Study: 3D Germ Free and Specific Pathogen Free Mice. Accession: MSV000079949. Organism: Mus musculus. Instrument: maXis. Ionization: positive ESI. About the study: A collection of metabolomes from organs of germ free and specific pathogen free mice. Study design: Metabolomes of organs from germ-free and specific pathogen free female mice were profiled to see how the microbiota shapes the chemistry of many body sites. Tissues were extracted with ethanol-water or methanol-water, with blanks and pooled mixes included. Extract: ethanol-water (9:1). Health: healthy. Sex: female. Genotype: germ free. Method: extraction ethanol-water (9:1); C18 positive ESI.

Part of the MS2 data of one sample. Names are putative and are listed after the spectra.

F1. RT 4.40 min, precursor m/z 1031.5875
139.167 / 12
189.214 / 9
338.255 / 11 C16H36NO6+
366.230 / 11
378.999 / 10
415.191 / 11
462.278 / 23 C33H36NO+
463.279 / 9
480.277 / 100
480.332 / 11
481.282 / 59
482.263 / 16
495.096 / 11
495.273 / 11
496.281 / 9
498.288 / 35
499.285 / 15
500.277 / 12
504.196 / 10
514.306 / 10 C23H48NO9S+
515.276 / 9
516.299 / 11
517.010 / 13
560.265 / 10
931.286 / 10
944.753 / 10
949.641 / 12 C52H89N2O13+ loss of H2OS2
951.995 / 13
F2. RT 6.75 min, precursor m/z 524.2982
81.073 / 8
89.036 / 10
95.088 / 7
97.065 / 7 C6H9O+
97.102 / 9 C7H13+
98.062 / 7
107.085 / 7 C8H11+
110.103 / 7
135.119 / 11
143.085 / 7 C11H11+
163.150 / 7
167.179 / 12 C12H23+
170.117 / 10 C9H16NO2+
229.046 / 8 C6H14O7P+
247.240 / 15
249.187 / 8
265.258 / 19
298.228 / 7
337.270 / 15
339.290 / 100 C21H39O3+ loss of C3H8NO6P
340.296 / 18
341.292 / 7
352.289 / 15
386.282 / 8 C21H41NO3P+ loss of C3H6O6
407.137 / 7
437.185 / 7
461.205 / 7
479.096 / 7
F3. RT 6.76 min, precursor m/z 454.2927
86.106 / 6
96.916 / 8
98.989 / 7
164.963 / 6
173.017 / 8
184.003 / 7
192.027 / 6 C2H11NO7P+
192.879 / 7
197.118 / 8 C11H17O3+
208.069 / 7
222.235 / 6
228.066 / 8
229.085 / 6
257.242 / 6
281.814 / 7
282.278 / 23 C18H36NO+ loss of C3H9O6P
283.276 / 6
312.103 / 6
313.273 / 100 C19H37O3+ loss of C2H8NO4P
314.278 / 26
315.278 / 6
319.063 / 6
326.994 / 7
335.194 / 7
337.206 / 6
369.203 / 6 C16H34O7P+ loss of C5H11N
371.155 / 10
380.312 / 6
F4. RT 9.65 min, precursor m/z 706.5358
49.899 / 8
82.948 / 10
89.060 / 9
101.055 / 9
121.944 / 15
127.148 / 15 C9H19+
184.073 / 100 C5H15NO4P+
185.079 / 17
204.876 / 13
209.071 / 12
283.823 / 9
290.832 / 12
291.232 / 10 C19H31O2+
348.294 / 9
351.197 / 11
353.226 / 9
401.294 / 10
405.398 / 11
427.229 / 8
455.337 / 9
559.132 / 10
563.460 / 10 C35H64O3P+ loss of C3H13NO5
607.403 / 9
627.999 / 9
679.169 / 9
703.393 / 9
703.503 / 14
704.595 / 9

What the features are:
F1 (1031.5875): Composition C52H91N2O14S2+; not identified further. Likely class: Steroids and steroid derivatives. Confidence 0.93.
F2 (524.2982): Composition C24H47NO9P+; not identified further. Likely class: Glycerophospholipids. Confidence 0.96.
F3 (454.2927): Lipid: LPE 16:0 (C21H44NO7P, [M+H]+).
F4 (706.5358): phosphatidylcholine; PC 30:0; C38H76NO8P; [M+H]+.
